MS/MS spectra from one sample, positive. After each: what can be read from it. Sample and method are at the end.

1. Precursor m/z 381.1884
97.0648;4 = C6H9O+
99.0446;4 = C5H7O2+
113.0594;4 = C6H9O2+
121.0624;8 = C6H10NaO+
123.0416;33
123.0802;11
125.0203;5 = C4H6NaO3+
137.0575;15 = C6H10NaO2+
163.0731;7 = C8H12NaO2+
165.0518;4 = C7H10NaO3+
177.0886;9 = C9H14NaO2+
179.0686;10 = C8H12NaO3+
179.1040;12 = C9H16NaO2+
181.0836;5 = C8H14NaO3+
193.0833;35 = C9H14NaO3+
195.0996;20 = C9H16NaO3+
209.0786;42 = C9H14NaO4+
223.0943;10 = C10H16NaO4+
233.1512;4 = C13H22NaO2+
235.1309;5 = C12H20NaO3+
237.1098;23 = C11H18NaO4+
237.1463;5 = C12H22NaO3+
251.0892;6 = C11H16NaO5+
251.1254;12 = C12H20NaO4+
267.1215;6 = C12H20NaO5+
281.1369;4 = C13H22NaO5+
293.1372;7
293.1731;5 = C15H26NaO4+
295.1507;6
307.1510;6 = C15H24NaO5+
321.1663;6
323.1458;16 = C15H24NaO6+
381.1885;100 = C18H30NaO7+ (precursor)
What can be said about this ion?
Likely formula C18H30O7 ([M+Na]+, ion C18H30NaO7+). RT 571 s.

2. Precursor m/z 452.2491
79.0545;17 = C6H7+
81.0701;9 = C6H9+
83.0494;11 = C5H7O+
85.0288;8 = C4H5O2+
85.0650;23 = C5H9O+
95.0491;17 = C6H7O+
95.0854;19 = C7H11+
97.0648;74 = C6H9O+
99.0057;7
99.0443;100 = C5H7O2+
99.0809;7 = C6H11O+
101.0598;23 = C5H9O2+
111.0805;27 = C7H11O+
113.0597;42 = C6H9O2+
115.0754;18 = C6H11O2+
123.0804;30
131.0700;10 = C6H11O3+
141.0908;16 = C8H13O2+
267.1230;9
452.2469;20 = C20H38NO10+ (precursor)
Which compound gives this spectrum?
Likely formula C20H34O10 ([M+NH4]+, ion C20H38NO10+). RT 575 s.

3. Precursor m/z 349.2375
79.0545;12 = C6H7+
81.0702;15 = C6H9+
91.0544;16 = C7H7+
93.0700;20 = C7H9+
95.0856;17 = C7H11+
105.0699;19 = C8H9+
107.0856;15 = C8H11+
109.1013;11 = C8H13+
117.0699;16 = C9H9+
119.0856;23 = C9H11+
121.1013;21 = C9H13+
129.0697;9 = C10H9+
131.0856;30 = C10H11+
133.1012;24 = C10H13+
135.1168;17 = C10H15+
145.1013;30 = C11H13+
147.1170;18 = C11H15+
157.1016;8 = C12H13+
159.1170;30 = C12H15+
161.1327;20 = C12H17+
163.1487;11 = C12H19+
169.1013;16 = C13H13+
171.1170;16 = C13H15+
173.1326;41 = C13H17+
175.1484;21 = C13H19+
183.1171;18 = C14H15+
187.1121;11 = C13H15O+
187.1479;12 = C14H19+
197.1325;16
213.1639;21 = C16H21+
215.1798;100 = C16H23+
229.1952;55 = C17H25+
239.1796;63 = C18H23+
257.1902;95 = C18H25O+
275.2007;12 = C18H27O2+
349.2377;49 = C21H33O4+ (precursor)
What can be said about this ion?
Composition C21H33O4+; not identified further. RT 586 s.

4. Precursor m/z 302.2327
81.0701;27 = C6H9+
85.0649;40 = C5H9O+
95.0492;21 = C6H7O+
95.0856;31 = C7H11+
113.0597;100 = C6H9O2+
131.0704;75 = C6H11O3+
137.1326;13 = C10H17+
155.1429;7 = C10H19O+
267.1959;9 = C16H27O3+
284.2946;5
285.2060;15 = C16H29O4+
Identity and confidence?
Composition C16H32NO4+; not identified further. RT 593 s.

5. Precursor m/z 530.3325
79.0543;19 = C6H7+
81.0700;31 = C6H9+
91.0542;27 = C7H7+
93.0700;28 = C7H9+
95.0856;28 = C7H11+
105.0702;33 = C8H9+
107.0856;20 = C8H11+
109.1013;27 = C8H13+
117.0700;12 = C9H9+
119.0855;47 = C9H11+
121.1014;43 = C9H13+
129.0699;12 = C10H9+
131.0857;24 = C10H11+
133.1013;42 = C10H13+
135.1171;26 = C10H15+
145.1016;25 = C11H13+
147.1169;47 = C11H15+
149.0961;16 = C10H13O+
149.1331;23 = C11H17+
157.1011;17 = C12H13+
159.1172;34 = C12H15+
161.1326;75 = C12H17+
163.1117;13 = C11H15O+
163.1483;20 = C12H19+
171.1169;29 = C13H15+
173.1325;25 = C13H17+
175.1117;10 = C12H15O+
175.1483;58 = C13H19+
177.1276;11 = C12H17O+
185.1325;19 = C14H17+
189.1276;11 = C13H17O+
199.1482;19 = C15H19+
231.2104;15 = C17H27+
241.1953;86 = C18H25+
259.2058;100 = C18H27O+
351.2527;29 = C21H35O4+
Annotation?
Likely formula C27H44O9 ([M+NH4]+, ion C27H48NO9+). RT 594 s.

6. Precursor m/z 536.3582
104.1071;100 = C5H14NO+
132.1020;18 = C6H14NO2+
536.3591;81 = C30H50NO7+ (precursor)
What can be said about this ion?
Formula only (level 4): ion C30H50NO7+; adduct uncertain. RT 595 s.

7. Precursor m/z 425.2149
90.9767;8
97.0648;6 = C6H9O+
113.0597;9 = C6H9O2+
121.0624;19 = C6H10NaO+
123.0418;100
123.0804;13
137.0573;45 = C6H10NaO2+
151.0732;9 = C7H12NaO2+
153.0522;7 = C6H10NaO3+
163.0734;7 = C8H12NaO2+
165.0522;9 = C7H10NaO3+
177.0884;17 = C9H14NaO2+
179.0676;30 = C8H12NaO3+
179.1043;12 = C9H16NaO2+
181.0835;28 = C8H14NaO3+
193.0832;25 = C9H14NaO3+
195.0998;21 = C9H16NaO3+
197.0787;11 = C8H14NaO4+
209.0788;7 = C9H14NaO4+
221.1151;10 = C11H18NaO3+
223.0938;13 = C10H16NaO4+
235.1308;16 = C12H20NaO3+
237.1102;88 = C11H18NaO4+
251.1251;11 = C12H20NaO4+
253.1050;12 = C11H18NaO5+
253.1420;9 = C12H22NaO4+
265.1050;6 = C12H18NaO5+
267.1191;6
277.1411;10 = C14H22NaO4+
293.1382;7
295.1202;8
295.1519;24 = C14H24NaO5+
306.2784;13
307.1514;8 = C15H24NaO5+
351.1780;15 = C17H28NaO6+
425.2138;69 = C20H34NaO8+ (precursor)
Which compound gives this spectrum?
Likely formula C20H34O8 ([M+Na]+, ion C20H34NaO8+). RT 596 s.

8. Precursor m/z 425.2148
97.0649;8 = C6H9O+
121.0626;19 = C6H10NaO+
123.0417;100
123.0806;15
125.0212;5 = C4H6NaO3+
137.0573;43 = C6H10NaO2+
151.0729;6 = C7H12NaO2+
163.0729;5 = C8H12NaO2+
165.0521;12 = C7H10NaO3+
177.0885;19 = C9H14NaO2+
179.0679;32 = C8H12NaO3+
179.1050;12 = C9H16NaO2+
181.0834;33 = C8H14NaO3+
193.0835;29 = C9H14NaO3+
193.1205;8 = C10H18NaO2+
195.0986;23 = C9H16NaO3+
197.0782;9 = C8H14NaO4+
209.0785;9 = C9H14NaO4+
221.1146;10 = C11H18NaO3+
223.0944;12 = C10H16NaO4+
235.1300;13 = C12H20NaO3+
237.1101;97 = C11H18NaO4+
237.1340;6 = C10H21O6+
251.1255;13 = C12H20NaO4+
253.1041;7 = C11H18NaO5+
253.1413;13 = C12H22NaO4+
277.1413;9 = C14H22NaO4+
293.1377;7
295.1208;7
295.1515;37 = C14H24NaO5+
307.1502;6
351.1761;15
357.1500;6
365.1937;6 = C18H30NaO6+
367.2104;5 = C18H32NaO6+
425.2130;85 = C20H34NaO8+ (precursor)
Which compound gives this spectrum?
Likely formula C20H34O8 ([M+Na]+, ion C20H34NaO8+). RT 612 s.

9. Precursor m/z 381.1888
81.0701;4 = C6H9+
97.0650;6 = C6H9O+
99.0441;4 = C5H7O2+
109.1015;6 = C8H13+
113.0603;4 = C6H9O2+
121.0625;11 = C6H10NaO+
123.0417;50
123.0804;6
137.0574;20 = C6H10NaO2+
145.0431;6
153.0525;4 = C6H10NaO3+
163.0733;8 = C8H12NaO2+
177.0885;6 = C9H14NaO2+
179.0682;12 = C8H12NaO3+
179.1044;11 = C9H16NaO2+
181.0837;5 = C8H14NaO3+
193.0839;41 = C9H14NaO3+
195.0992;24 = C9H16NaO3+
197.0779;4 = C8H14NaO4+
209.0785;53 = C9H14NaO4+
221.1166;4 = C13H17O3+
223.0947;8 = C10H16NaO4+
235.1298;4 = C12H20NaO3+
237.1099;23 = C11H18NaO4+
251.0892;6 = C11H16NaO5+
251.1251;7 = C12H20NaO4+
265.1064;4
267.1213;10 = C12H20NaO5+
277.1411;4 = C14H22NaO4+
293.1372;4
295.1515;6 = C14H24NaO5+
307.1524;6 = C15H24NaO5+
321.1666;5 = C16H26NaO5+
323.1470;15 = C15H24NaO6+
345.2440;4
381.1891;100 = C18H30NaO7+ (precursor)
What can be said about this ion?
Likely formula C18H30O7 ([M+Na]+, ion C18H30NaO7+). RT 613 s.

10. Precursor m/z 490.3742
86.0966;4 = C5H12N+
104.1071;98 = C5H14NO+
132.1020;22 = C6H14NO2+
178.1076;7 = C7H16NO4+
490.3744;100 = C26H52NO7+ (precursor)
What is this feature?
Composition C26H52NO7+; not identified further. RT 614 s.

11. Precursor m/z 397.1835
95.0855;5 = C7H11+
109.1009;8 = C8H13+
121.0626;9 = C6H10NaO+
123.0416;49
123.0800;6
125.0208;4 = C4H6NaO3+
137.0574;23 = C6H10NaO2+
149.0226;4 = C8H5O3+
163.0726;6 = C8H12NaO2+
165.0520;4 = C7H10NaO3+
177.0884;7 = C9H14NaO2+
179.0681;14 = C8H12NaO3+
179.1427;5 = C12H19O+
181.0826;10
193.0837;22 = C9H14NaO3+
195.0995;6 = C9H16NaO3+
197.0778;4 = C8H14NaO4+
207.0991;18 = C10H16NaO3+
209.0787;100 = C9H14NaO4+
211.0935;5 = C9H16NaO4+
223.0938;6 = C10H16NaO4+
225.0737;4 = C9H14NaO5+
235.0943;6 = C11H16NaO4+
237.1100;49 = C11H18NaO4+
239.0889;6 = C10H16NaO5+
249.1108;6 = C12H18NaO4+
251.0882;6 = C11H16NaO5+
251.1249;4 = C12H20NaO4+
265.1046;5 = C12H18NaO5+
267.1200;26 = C12H20NaO5+
309.1280;4
311.1472;4 = C14H24NaO6+
323.1461;11 = C15H24NaO6+
365.1582;6 = C17H26NaO7+
379.3120;7
397.1815;86 = C18H30NaO8+ (precursor)
What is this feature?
Likely formula C18H30O8 ([M+Na]+, ion C18H30NaO8+). RT 639 s.

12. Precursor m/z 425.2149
95.0858;5 = C7H11+
97.0650;6 = C6H9O+
109.1014;5 = C8H13+
121.0625;14 = C6H10NaO+
123.0417;99
123.0804;10
137.0575;26 = C6H10NaO2+
151.0731;10 = C7H12NaO2+
163.0735;8 = C8H12NaO2+
177.0887;15 = C9H14NaO2+
179.0681;44 = C8H12NaO3+
179.1048;10 = C9H16NaO2+
181.0837;30 = C8H14NaO3+
193.0833;26 = C9H14NaO3+
195.0989;31 = C9H16NaO3+
197.0777;14 = C8H14NaO4+
209.0796;9 = C9H14NaO4+
211.0934;5 = C9H16NaO4+
221.1149;9 = C11H18NaO3+
223.0940;11 = C10H16NaO4+
235.1304;12 = C12H20NaO3+
237.1100;100 = C11H18NaO4+
239.0889;6 = C10H16NaO5+
251.1255;10 = C12H20NaO4+
253.1053;13 = C11H18NaO5+
253.1407;10 = C12H22NaO4+
267.1197;6 = C12H20NaO5+
277.1410;12 = C14H22NaO4+
293.1370;7 = C14H22NaO5+
295.1183;6
295.1510;35 = C14H24NaO5+
307.1521;12 = C15H24NaO5+
311.1456;8
351.1782;11 = C17H28NaO6+
365.1927;6 = C18H30NaO6+
425.2128;87 = C20H34NaO8+ (precursor)
Best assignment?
Likely formula C20H34O8 ([M+Na]+, ion C20H34NaO8+). RT 642 s.

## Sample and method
Organism listed for the study: Coral
Mass spectrometer: Q Exactive
This injection: material: whole coral
Study: Coral Organelles
MassIVE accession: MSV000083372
